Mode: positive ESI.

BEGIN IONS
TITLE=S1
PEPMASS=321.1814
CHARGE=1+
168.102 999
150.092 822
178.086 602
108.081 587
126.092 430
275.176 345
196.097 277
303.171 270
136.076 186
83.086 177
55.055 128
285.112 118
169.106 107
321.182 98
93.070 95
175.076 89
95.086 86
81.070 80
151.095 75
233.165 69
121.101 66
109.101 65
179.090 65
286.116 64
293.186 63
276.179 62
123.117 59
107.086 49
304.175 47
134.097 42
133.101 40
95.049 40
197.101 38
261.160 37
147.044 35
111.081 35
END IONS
Likely formula C17H24N2O4 ([M+H]+, ion C17H25N2O4+). Confidence 0.91. RT 3.2 min.
Peaks:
  321.182: C17H25N2O4+ precursor
  303.171: C17H23N2O3+ (H2O lost)
  293.186: C16H25N2O3+ (CO lost)
  275.176: C16H23N2O2+ (CH2O2 lost)
  233.165: C14H21N2O+ (C3H4O3 lost)
  196.097: C10H14NO3+
  178.086: C10H12NO2+
  175.076: C11H11O2+
  168.102: C9H14NO2+
  150.092: C9H12NO+
  136.076: C8H10NO+
  134.097: C9H12N+
  133.101: C10H13+
  126.092: C7H12NO+
  123.117: C9H15+
  109.101: C8H13+
  108.081: C7H10N+
  107.086: C8H11+
  95.086: C7H11+
  93.070: C7H9+
  83.086: C6H11+
  81.070: C6H9+
  55.055: C4H7+

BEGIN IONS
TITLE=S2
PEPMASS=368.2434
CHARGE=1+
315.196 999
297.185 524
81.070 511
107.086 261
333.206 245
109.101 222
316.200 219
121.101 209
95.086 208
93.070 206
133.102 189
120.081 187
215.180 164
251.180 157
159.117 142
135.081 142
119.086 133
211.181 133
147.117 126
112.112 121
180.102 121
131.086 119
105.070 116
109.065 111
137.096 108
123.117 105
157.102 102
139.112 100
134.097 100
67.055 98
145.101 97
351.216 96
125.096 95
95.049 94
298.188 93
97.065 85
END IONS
Composition C20H34NO5+; not identified further. Confidence 1.00. RT 3.2 min.
Peaks:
  351.216: C20H31O5+ (NH3 lost)
  333.206: C20H29O4+ (H2O + NH3 lost)
  315.196: C20H27O3+ (2 H2O + NH3 lost)
  297.185: C20H25O2+ (H9NO3 lost)
  251.180: C19H23+
  215.180: C16H23+
  180.102: C10H14NO2+
  159.117: C12H15+
  157.102: C12H13+
  147.117: C11H15+
  145.101: C11H13+
  139.112: C9H15O+
  137.096: C9H13O+
  135.081: C9H11O+
  133.102: C10H13+
  131.086: C10H11+
  125.096: C8H13O+
  123.117: C9H15+
  119.086: C9H11+
  109.101: C8H13+
  109.065: C7H9O+
  107.086: C8H11+
  105.070: C8H9+
  97.065: C6H9O+
  95.086: C7H11+
  95.049: C6H7O+
  93.070: C7H9+
  81.070: C6H9+
  67.055: C5H7+

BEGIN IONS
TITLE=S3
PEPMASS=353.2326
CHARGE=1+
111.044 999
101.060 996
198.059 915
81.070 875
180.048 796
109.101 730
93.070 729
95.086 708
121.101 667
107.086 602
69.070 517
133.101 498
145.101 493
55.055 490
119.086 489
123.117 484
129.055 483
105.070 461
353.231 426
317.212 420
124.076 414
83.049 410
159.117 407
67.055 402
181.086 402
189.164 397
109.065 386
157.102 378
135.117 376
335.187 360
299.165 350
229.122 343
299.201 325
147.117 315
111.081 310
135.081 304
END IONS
Likely formula C20H32O5 ([M+H]+, ion C20H33O5+). Confidence 0.92. RT 3.3 min.
Possible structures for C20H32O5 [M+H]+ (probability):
  CC1CCC2C(C)(CO)C(O)CCC2(C)C12CCC1(COC(=O)C1)O2, p=0.12
  CC1CC(O)C2C(C)(C)C(O)CCC2(C)C12CCC1(COC(=O)C1)O2 (in silico), p=0.08
  9,13-Epoxy-3,18-dihydroxy-15,16-labdanolide, CC1CCC2C(C)(CO)C(O)CCC2(C)C12CC1(COC(=O)C1)CO2, p=0.03
  other, p=0.77
Peaks:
  353.231: C20H33O5+ precursor
  317.212: C20H29O3+ (2 H2O lost)
  299.201: C20H27O2+ (3 H2O lost)
  189.164: C14H21+
  181.086: C10H13O3+
  159.117: C12H15+
  157.102: C12H13+
  147.117: C11H15+
  145.101: C11H13+
  135.117: C10H15+
  135.081: C9H11O+
  133.101: C10H13+
  129.055: C6H9O3+
  123.117: C9H15+
  119.086: C9H11+
  111.081: C7H11O+
  111.044: C6H7O2+
  109.101: C8H13+
  109.065: C7H9O+
  107.086: C8H11+
  105.070: C8H9+
  101.060: C5H9O2+
  95.086: C7H11+
  93.070: C7H9+
  83.049: C5H7O+
  81.070: C6H9+
  69.070: C5H9+
  67.055: C5H7+
  55.055: C4H7+

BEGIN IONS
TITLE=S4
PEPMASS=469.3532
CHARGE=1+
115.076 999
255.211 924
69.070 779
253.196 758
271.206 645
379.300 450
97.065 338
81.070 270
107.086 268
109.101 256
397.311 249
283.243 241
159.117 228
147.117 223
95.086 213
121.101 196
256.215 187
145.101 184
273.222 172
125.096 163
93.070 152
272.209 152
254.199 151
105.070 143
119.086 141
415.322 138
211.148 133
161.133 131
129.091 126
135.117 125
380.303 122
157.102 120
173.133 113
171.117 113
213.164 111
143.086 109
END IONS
Likely formula C27H48O6 ([M+H]+, ion C27H49O6+). Confidence 0.97. RT 3.5 min.
Peaks:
  415.322: C27H43O3+ (3 H2O lost)
  397.311: C27H41O2+ (H8O4 lost)
  379.300: C27H39O+ (H10O5 lost)
  255.211: C19H27+
  253.196: C19H25+
  213.164: C16H21+
  211.148: C16H19+
  173.133: C13H17+
  171.117: C13H15+
  161.133: C12H17+
  159.117: C12H15+
  157.102: C12H13+
  147.117: C11H15+
  145.101: C11H13+
  143.086: C11H11+
  135.117: C10H15+
  129.091: C7H13O2+
  125.096: C8H13O+
  119.086: C9H11+
  115.076: C6H11O2+
  109.101: C8H13+
  107.086: C8H11+
  105.070: C8H9+
  97.065: C6H9O+
  95.086: C7H11+
  93.070: C7H9+
  81.070: C6H9+
  69.070: C5H9+

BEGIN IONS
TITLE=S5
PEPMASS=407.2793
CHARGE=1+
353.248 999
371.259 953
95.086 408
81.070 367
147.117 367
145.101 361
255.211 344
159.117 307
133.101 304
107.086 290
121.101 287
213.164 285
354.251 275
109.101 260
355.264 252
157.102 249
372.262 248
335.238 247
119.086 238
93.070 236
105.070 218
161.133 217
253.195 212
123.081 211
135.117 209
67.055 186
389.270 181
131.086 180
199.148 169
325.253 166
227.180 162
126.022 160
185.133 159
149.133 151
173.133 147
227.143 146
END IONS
Likely formula C24H38O5 ([M+H]+, ion C24H39O5+). Likely class: Steroids and steroid derivatives. Confidence 0.92. RT 3.5 min.
Possible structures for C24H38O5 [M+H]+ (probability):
  CC(CCC(=O)O)C1CCC2C3C(=O)C(O)C4CC(O)CCC4(C)C3CCC12C, p=0.14
  3alpha,12beta-Dihydroxy-11-oxo-5beta-cholan-24-oic Acid, CC(CCC(=O)O)C1CCC2C3CCC4CC(O)CCC4(C)C3C(=O)C(O)C12C, p=0.06
  7-Ketodeoxycholic acid, CC(CCC(=O)O)C1CCC2C3C(=O)CC4CC(O)CCC4(C)C3CC(O)C12C, p=0.04
  CC(CCC(=O)O)C1CCC2C3CCC4CC(O)CCC4(C)C3CC(=O)OC12C, p=0.04
  other, p=0.72
Peaks:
  389.270: C24H37O4+ (H2O lost)
  371.259: C24H35O3+ (2 H2O lost)
  353.248: C24H33O2+ (3 H2O lost)
  335.238: C24H31O+ (H8O4 lost)
  325.253: C23H33O+ (CH6O4 lost)
  255.211: C19H27+
  227.180: C17H23+
  213.164: C16H21+
  199.148: C15H19+
  185.133: C14H17+
  173.133: C13H17+
  161.133: C12H17+
  159.117: C12H15+
  157.102: C12H13+
  149.133: C11H17+
  147.117: C11H15+
  145.101: C11H13+
  135.117: C10H15+
  133.101: C10H13+
  131.086: C10H11+
  123.081: C8H11O+
  119.086: C9H11+
  109.101: C8H13+
  107.086: C8H11+
  105.070: C8H9+
  95.086: C7H11+
  93.070: C7H9+
  81.070: C6H9+
  67.055: C5H7+

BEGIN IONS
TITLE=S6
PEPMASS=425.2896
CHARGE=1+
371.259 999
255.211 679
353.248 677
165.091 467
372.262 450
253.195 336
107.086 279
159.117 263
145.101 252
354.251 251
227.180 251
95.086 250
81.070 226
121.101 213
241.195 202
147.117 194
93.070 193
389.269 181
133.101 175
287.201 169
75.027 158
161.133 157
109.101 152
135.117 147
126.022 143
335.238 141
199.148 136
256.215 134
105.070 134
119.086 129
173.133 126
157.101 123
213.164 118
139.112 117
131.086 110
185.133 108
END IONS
Likely formula C24H40O6 ([M+H]+, ion C24H41O6+). Confidence 0.89. RT 3.5 min.
Peaks:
  389.269: C24H37O4+ (2 H2O lost)
  371.259: C24H35O3+ (3 H2O lost)
  353.248: C24H33O2+ (H8O4 lost)
  335.238: C24H31O+ (H10O5 lost)
  227.180: C17H23+
  213.164: C16H21+
  199.148: C15H19+
  185.133: C14H17+
  173.133: C13H17+
  165.091: C10H13O2+
  161.133: C12H17+
  159.117: C12H15+
  157.101: C12H13+
  147.117: C11H15+
  145.101: C11H13+
  139.112: C9H15O+
  135.117: C10H15+
  133.101: C10H13+
  131.086: C10H11+
  119.086: C9H11+
  109.101: C8H13+
  107.086: C8H11+
  105.070: C8H9+
  95.086: C7H11+
  93.070: C7H9+
  81.070: C6H9+

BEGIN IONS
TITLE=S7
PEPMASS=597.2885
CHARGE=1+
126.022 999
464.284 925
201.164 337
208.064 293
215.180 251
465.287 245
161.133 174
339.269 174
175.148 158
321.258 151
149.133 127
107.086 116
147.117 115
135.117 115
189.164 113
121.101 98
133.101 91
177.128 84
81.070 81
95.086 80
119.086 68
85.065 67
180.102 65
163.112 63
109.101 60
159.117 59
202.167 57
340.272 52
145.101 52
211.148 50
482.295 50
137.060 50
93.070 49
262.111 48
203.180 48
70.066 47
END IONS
Taurochenodeoxycholic acid 3-sulfate, CC(CCC(=O)NCCS(=O)(=O)O)C1CCC2C3C(O)CC4CC(OS(=O)(=O)O)CCC4(C)C3CCC12C or a close isomer (C26H45NO9S2, [M+NH4]+). Likely class: Steroids and steroid derivatives. Confidence 0.90. RT 3.5 min.
Possible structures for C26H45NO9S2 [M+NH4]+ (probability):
  Taurochenodeoxycholic acid 3-sulfate, CC(CCC(=O)NCCS(=O)(=O)O)C1CCC2C3C(O)CC4CC(OS(=O)(=O)O)CCC4(C)C3CCC12C, p=0.38
  Taurochenodeoxycholic acid 7-sulfate, CC(CCC(=O)NCCS(=O)(=O)O)C1CCC2C3C(OS(=O)(=O)O)CC4CC(O)CCC4(C)C3CCC12C, p=0.12
  taurodeoxycholic acid 3-sulfate, CC(CCC(=O)NCCS(=O)(=O)O)C1CCC2C3CCC4CC(OS(=O)(=O)O)CCC4(C)C3CC(O)C12C, p=0.09
  other, p=0.41
Peaks:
  339.269: C24H35O+
  262.111: C11H20NO4S+
  215.180: C16H23+
  211.148: C16H19+
  208.064: C7H14NO4S+
  203.180: C15H23+
  201.164: C15H21+
  189.164: C14H21+
  180.102: C10H14NO2+
  177.128: C12H17O+
  175.148: C13H19+
  163.112: C11H15O+
  161.133: C12H17+
  159.117: C12H15+
  149.133: C11H17+
  147.117: C11H15+
  145.101: C11H13+
  137.060: C8H9O2+
  135.117: C10H15+
  133.101: C10H13+
  126.022: C2H8NO3S+
  119.086: C9H11+
  109.101: C8H13+
  107.086: C8H11+
  95.086: C7H11+
  93.070: C7H9+
  85.065: C5H9O+
  81.070: C6H9+
  70.066: C4H8N+

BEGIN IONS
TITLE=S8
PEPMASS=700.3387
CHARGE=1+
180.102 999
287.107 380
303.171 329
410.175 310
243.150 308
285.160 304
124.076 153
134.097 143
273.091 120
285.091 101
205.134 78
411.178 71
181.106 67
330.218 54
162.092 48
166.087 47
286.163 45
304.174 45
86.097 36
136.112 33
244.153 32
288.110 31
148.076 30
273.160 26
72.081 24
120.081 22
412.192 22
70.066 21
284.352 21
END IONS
Likely formula C35H49N5O8S ([M+H]+, ion C35H50N5O8S+). Likely class: Tetrapyrroles and derivatives. Confidence 0.92. RT 3.6 min.
Possible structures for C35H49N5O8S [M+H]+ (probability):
  CCC1=C(C)C(Cc2[nH]c(Cc3[nH]c(CC4NC(=O)C(C)=C4CC)c(C)c3CCC(=O)O)c(CCC(=O)NCCS(=O)(=O)O)c2C)NC1=O (in silico), p=0.06
  CCC1=C(C)C(Cc2[nH]c(Cc3[nH]c(CC4NC(=O)C(C)=C4CC)c(C)c3CCC(=O)NCCS(=O)(=O)O)c(CCC(=O)O)c2C)NC1=O (in silico), p=0.05
  other, p=0.89
Peaks:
  410.175: C19H28N3O5S+
  330.218: C19H28N3O2+
  303.171: C17H23N2O3+
  243.150: C15H19N2O+
  205.134: C12H17N2O+
  180.102: C10H14NO2+
  166.087: C9H12NO2+
  162.092: C10H12NO+
  134.097: C9H12N+
  124.076: C7H10NO+

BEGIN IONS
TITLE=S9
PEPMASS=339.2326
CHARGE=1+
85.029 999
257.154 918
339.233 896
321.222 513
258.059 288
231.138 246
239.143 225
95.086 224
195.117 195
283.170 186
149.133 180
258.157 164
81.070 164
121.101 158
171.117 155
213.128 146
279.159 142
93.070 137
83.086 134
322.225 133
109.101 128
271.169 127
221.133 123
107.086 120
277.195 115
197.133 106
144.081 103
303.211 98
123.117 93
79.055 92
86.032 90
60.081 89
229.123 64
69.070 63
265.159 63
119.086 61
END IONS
Composition C23H31O2+; not identified further. This ion alone may not settle the call. Confidence 0.95. RT 3.6 min.
Peaks:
  339.233: C23H31O2+ precursor
  321.222: C23H29O+ (H2O lost)
  303.211: C23H27+ (2 H2O lost)
  283.170: C19H23O2+ (C4H8 lost)
  277.195: C21H25+ (C2H6O2 lost)
  271.169: C18H23O2+ (C5H8 lost)
  265.159: C19H21O+ (C4H10O lost)
  257.154: C17H21O2+ (C6H10 lost)
  239.143: C17H19O+
  231.138: C15H19O2+
  229.123: C15H17O2+
  221.133: C17H17+
  213.128: C15H17O+
  197.133: C15H17+
  195.117: C15H15+
  171.117: C13H15+
  149.133: C11H17+
  123.117: C9H15+
  119.086: C9H11+
  109.101: C8H13+
  107.086: C8H11+
  95.086: C7H11+
  93.070: C7H9+
  85.029: C4H5O2+
  83.086: C6H11+
  81.070: C6H9+
  79.055: C6H7+
  69.070: C5H9+

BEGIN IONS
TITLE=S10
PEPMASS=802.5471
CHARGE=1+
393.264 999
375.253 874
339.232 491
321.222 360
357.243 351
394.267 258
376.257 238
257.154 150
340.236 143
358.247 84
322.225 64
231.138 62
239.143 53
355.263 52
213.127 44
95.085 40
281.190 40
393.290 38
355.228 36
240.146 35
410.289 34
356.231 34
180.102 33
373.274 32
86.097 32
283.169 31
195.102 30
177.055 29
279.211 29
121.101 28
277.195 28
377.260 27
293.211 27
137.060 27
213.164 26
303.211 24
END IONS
Likely formula C23H36O5 ([2M+NH4]+, ion C46H76NO10+). Likely class: Steroids and steroid derivatives. This ion alone may not settle the call. Confidence 0.91. RT 3.6 min.
Peaks:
  393.264: C23H37O5+
  375.253: C23H35O4+
  357.243: C23H33O3+
  355.263: C24H35O2+
  339.232: C23H31O2+
  321.222: C23H29O+
  257.154: C17H21O2+
  239.143: C17H19O+
  231.138: C15H19O2+
  213.127: C15H17O+
  95.085: C7H11+

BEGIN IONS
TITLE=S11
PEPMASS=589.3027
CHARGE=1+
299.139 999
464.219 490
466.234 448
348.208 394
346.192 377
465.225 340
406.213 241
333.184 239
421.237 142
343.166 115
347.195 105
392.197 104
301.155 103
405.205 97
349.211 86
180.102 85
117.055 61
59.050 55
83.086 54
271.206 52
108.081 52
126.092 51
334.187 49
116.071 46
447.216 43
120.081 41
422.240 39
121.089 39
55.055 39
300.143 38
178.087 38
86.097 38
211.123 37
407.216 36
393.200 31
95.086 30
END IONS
Likely formula C33H40N4O6 ([M+H]+, ion C33H41N4O6+). Likely class: Tetrapyrroles and derivatives. Confidence 0.96. RT 3.6 min.
Peaks:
  466.234: C26H32N3O5+
  464.219: C26H30N3O5+
  447.216: C28H31O5+
  421.237: C25H31N3O3+•
  406.213: C24H28N3O3+
  392.197: C23H26N3O3+
  348.208: C22H26N3O+
  346.192: C22H24N3O+
  343.166: C19H23N2O4+
  333.184: C21H23N3O+•
  301.155: C17H21N2O3+
  299.139: C17H19N2O3+
  271.206: C19H27O+
  180.102: C10H14NO2+
  126.092: C7H12NO+
  120.081: C8H10N+
  117.055: C5H9O3+
  116.071: C5H10NO2+
  108.081: C7H10N+
  83.086: C6H11+
  59.050: C3H7O+

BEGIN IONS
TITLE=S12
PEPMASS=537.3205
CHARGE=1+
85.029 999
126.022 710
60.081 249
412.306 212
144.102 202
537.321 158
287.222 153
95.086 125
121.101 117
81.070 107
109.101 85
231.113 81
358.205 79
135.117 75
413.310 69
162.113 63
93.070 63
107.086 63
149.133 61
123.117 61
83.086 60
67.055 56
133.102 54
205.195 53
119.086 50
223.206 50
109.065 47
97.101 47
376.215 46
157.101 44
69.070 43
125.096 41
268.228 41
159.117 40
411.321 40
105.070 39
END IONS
Likely formula C25H48N2O8S ([M+H]+, ion C25H49N2O8S+). Likely class: Fatty Acyls. Confidence 0.97. RT 3.6 min.
Possible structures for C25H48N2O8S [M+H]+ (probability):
  C[N+](C)(C)CC(CC(=O)[O-])OC(=O)CCCCCCCCCCCCCCC(=O)NCCS(=O)(=O)O (in silico), p=0.21
  other, p=0.79
Peaks:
  537.321: C25H49N2O8S+ precursor
  412.306: C23H42NO5+
  376.215: C18H34NO5S+
  358.205: C18H32NO4S+
  287.222: C16H31O4+
  268.228: C16H30NO2+
  231.113: C13H15N2O2+
  223.206: C15H27O+
  205.195: C15H25+
  162.113: C7H16NO3+
  159.117: C12H15+
  157.101: C12H13+
  149.133: C11H17+
  144.102: C7H14NO2+
  135.117: C10H15+
  133.102: C10H13+
  126.022: C2H8NO3S+
  125.096: C8H13O+
  123.117: C9H15+
  119.086: C9H11+
  109.101: C8H13+
  109.065: C7H9O+
  107.086: C8H11+
  97.101: C7H13+
  95.086: C7H11+
  93.070: C7H9+
  85.029: C4H5O2+
  83.086: C6H11+
  81.070: C6H9+
  69.070: C5H9+
  67.055: C5H7+
  60.081: C3H10N+

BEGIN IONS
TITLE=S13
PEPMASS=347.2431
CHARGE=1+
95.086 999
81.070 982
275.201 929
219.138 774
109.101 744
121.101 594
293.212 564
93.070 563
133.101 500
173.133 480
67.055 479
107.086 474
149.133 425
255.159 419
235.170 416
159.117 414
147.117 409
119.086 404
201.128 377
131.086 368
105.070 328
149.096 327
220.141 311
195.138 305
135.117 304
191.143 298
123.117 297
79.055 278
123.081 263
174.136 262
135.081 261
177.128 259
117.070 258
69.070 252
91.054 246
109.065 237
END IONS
Likely formula C18H34O6 ([M+H]+, ion C18H35O6+). Confidence 0.93. RT 3.6 min.
Peaks:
  293.212: C18H29O3+ (3 H2O lost)
  275.201: C18H27O2+ (H8O4 lost)
  235.170: C15H23O2+
  177.128: C12H17O+
  173.133: C13H17+
  159.117: C12H15+
  149.133: C11H17+
  149.096: C10H13O+
  147.117: C11H15+
  135.117: C10H15+
  135.081: C9H11O+
  133.101: C10H13+
  131.086: C10H11+
  123.117: C9H15+
  123.081: C8H11O+
  119.086: C9H11+
  117.070: C9H9+
  109.101: C8H13+
  109.065: C7H9O+
  107.086: C8H11+
  105.070: C8H9+
  95.086: C7H11+
  93.070: C7H9+
  91.054: C7H7+
  81.070: C6H9+
  79.055: C6H7+
  69.070: C5H9+
  67.055: C5H7+

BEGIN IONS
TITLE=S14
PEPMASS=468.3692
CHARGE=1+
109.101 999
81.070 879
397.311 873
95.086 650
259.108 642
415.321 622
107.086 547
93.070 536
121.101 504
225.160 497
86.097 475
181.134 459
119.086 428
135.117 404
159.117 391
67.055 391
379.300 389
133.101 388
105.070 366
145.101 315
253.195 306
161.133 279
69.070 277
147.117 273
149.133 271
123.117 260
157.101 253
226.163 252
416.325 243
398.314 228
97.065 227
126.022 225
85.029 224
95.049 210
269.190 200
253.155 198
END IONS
Composition C27H50NO5+; not identified further. Likely class: Steroids and steroid derivatives. Confidence 1.00. RT 3.6 min.
Peaks:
  415.321: C27H43O3+ (2 H2O + NH3 lost)
  397.311: C27H41O2+ (H9NO3 lost)
  379.300: C27H39O+ (H11NO4 lost)
  253.195: C19H25+
  161.133: C12H17+
  159.117: C12H15+
  157.101: C12H13+
  149.133: C11H17+
  147.117: C11H15+
  145.101: C11H13+
  135.117: C10H15+
  133.101: C10H13+
  123.117: C9H15+
  119.086: C9H11+
  109.101: C8H13+
  107.086: C8H11+
  105.070: C8H9+
  97.065: C6H9O+
  95.086: C7H11+
  95.049: C6H7O+
  93.070: C7H9+
  85.029: C4H5O2+
  81.070: C6H9+
  69.070: C5H9+
  67.055: C5H7+

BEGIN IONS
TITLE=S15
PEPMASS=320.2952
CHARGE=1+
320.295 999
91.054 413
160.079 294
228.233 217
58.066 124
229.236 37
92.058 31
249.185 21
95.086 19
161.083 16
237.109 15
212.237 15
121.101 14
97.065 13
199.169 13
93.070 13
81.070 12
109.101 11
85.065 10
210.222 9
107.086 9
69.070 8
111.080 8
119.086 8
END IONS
Likely formula C21H38NO ([M]+, ion C21H38NO+). Likely class: Benzene and substituted derivatives. Confidence 0.91. RT 3.7 min.
Possible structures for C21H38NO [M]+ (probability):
  benzyl-(12-hydroxydodecyl)-dimethylazanium, C[N+](C)(CCCCCCCCCCCCO)Cc1ccccc1, p=0.49
  benzyl-(11-hydroxydodecyl)-dimethylazanium, CC(O)CCCCCCCCCC[N+](C)(C)Cc1ccccc1, p=0.08
  benzyl-(2-hydroxydodecyl)-dimethylazanium, CCCCCCCCCCC(O)C[N+](C)(C)Cc1ccccc1, p=0.05
  other, p=0.38
Peaks:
  320.295: C21H38NO+ precursor
  228.233: C14H30NO+ (C7H8 lost)
  95.086: C7H11+
  91.054: C7H7+
  58.066: C3H8N+

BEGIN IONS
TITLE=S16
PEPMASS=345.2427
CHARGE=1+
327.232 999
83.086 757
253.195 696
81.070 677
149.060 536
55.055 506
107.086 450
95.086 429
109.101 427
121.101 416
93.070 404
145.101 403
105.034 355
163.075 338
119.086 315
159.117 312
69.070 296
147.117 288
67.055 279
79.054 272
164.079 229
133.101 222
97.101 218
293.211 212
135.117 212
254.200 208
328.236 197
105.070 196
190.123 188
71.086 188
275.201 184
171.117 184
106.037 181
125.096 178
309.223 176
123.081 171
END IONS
Composition C22H33O3+; not identified further. Confidence 0.99. RT 3.8 min.
Peaks:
  327.232: C22H31O2+ (H2O lost)
  293.211: C18H29O3+ (C4H4 lost)
  275.201: C18H27O2+ (C4H6O lost)
  253.195: C19H25+ (C3H8O3 lost)
  171.117: C13H15+
  163.075: C10H11O2+
  159.117: C12H15+
  149.060: C9H9O2+
  147.117: C11H15+
  145.101: C11H13+
  135.117: C10H15+
  133.101: C10H13+
  125.096: C8H13O+
  123.081: C8H11O+
  119.086: C9H11+
  109.101: C8H13+
  107.086: C8H11+
  105.070: C8H9+
  105.034: C7H5O+
  97.101: C7H13+
  95.086: C7H11+
  93.070: C7H9+
  83.086: C6H11+
  81.070: C6H9+
  79.054: C6H7+
  71.086: C5H11+
  69.070: C5H9+
  67.055: C5H7+
  55.055: C4H7+

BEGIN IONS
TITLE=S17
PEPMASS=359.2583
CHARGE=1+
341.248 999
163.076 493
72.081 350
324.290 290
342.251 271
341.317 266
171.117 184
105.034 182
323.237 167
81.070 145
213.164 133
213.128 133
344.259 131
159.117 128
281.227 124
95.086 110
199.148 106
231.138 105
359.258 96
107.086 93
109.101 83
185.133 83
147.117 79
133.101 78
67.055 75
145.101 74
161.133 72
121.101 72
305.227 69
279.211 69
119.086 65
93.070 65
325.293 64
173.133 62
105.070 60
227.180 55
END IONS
Composition C23H35O3+; not identified further. Confidence 0.98. RT 3.8 min.
Peaks:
  359.258: C23H35O3+ precursor
  341.248: C23H33O2+ (H2O lost)
  323.237: C23H31O+ (2 H2O lost)
  305.227: C23H29+ (3 H2O lost)
  281.227: C21H29+ (C2H6O3 lost)
  279.211: C21H27+ (C2H8O3 lost)
  231.138: C15H19O2+
  227.180: C17H23+
  213.164: C16H21+
  213.128: C15H17O+
  199.148: C15H19+
  185.133: C14H17+
  173.133: C13H17+
  171.117: C13H15+
  163.076: C10H11O2+
  161.133: C12H17+
  159.117: C12H15+
  147.117: C11H15+
  145.101: C11H13+
  133.101: C10H13+
  119.086: C9H11+
  109.101: C8H13+
  107.086: C8H11+
  105.070: C8H9+
  105.034: C7H5O+
  95.086: C7H11+
  93.070: C7H9+
  81.070: C6H9+
  67.055: C5H7+

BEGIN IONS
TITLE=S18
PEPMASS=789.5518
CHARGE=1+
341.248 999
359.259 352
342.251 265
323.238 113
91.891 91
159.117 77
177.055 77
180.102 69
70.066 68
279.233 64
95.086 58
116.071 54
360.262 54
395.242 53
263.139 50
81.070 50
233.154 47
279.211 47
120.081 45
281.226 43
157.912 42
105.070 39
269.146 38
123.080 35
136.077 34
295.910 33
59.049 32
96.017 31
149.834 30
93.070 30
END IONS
Composition C46H77O10+; not identified further. Likely class: Steroids and steroid derivatives. Confidence 1.00. RT 3.9 min.
Possible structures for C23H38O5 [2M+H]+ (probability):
  Norcholic acid, CC(CC(=O)O)C1CCC2C3C(O)CC4CC(O)CCC4(C)C3CC(O)C12C, p=0.30
  Noravicholic acid, CC(CC(=O)O)C1C(O)CC2C3C(O)CC4CC(O)CCC4(C)C3CCC21C, p=0.15
  other, p=0.55
Peaks:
  395.242: C22H35O6+
  359.259: C23H35O3+
  341.248: C23H33O2+
  323.238: C23H31O+
  281.226: C21H29+
  279.233: C18H31O2+
  279.211: C21H27+
  233.154: C15H21O2+
  177.055: C10H9O3+
  159.117: C12H15+
  95.086: C7H11+
  81.070: C6H9+

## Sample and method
Sample origin: Mus musculus
Acquired on: Q Exactive
Method: C18 positive mode DDA Q Exactive
Material: feces
Title: Maternal Infant Mouse Antibiotics
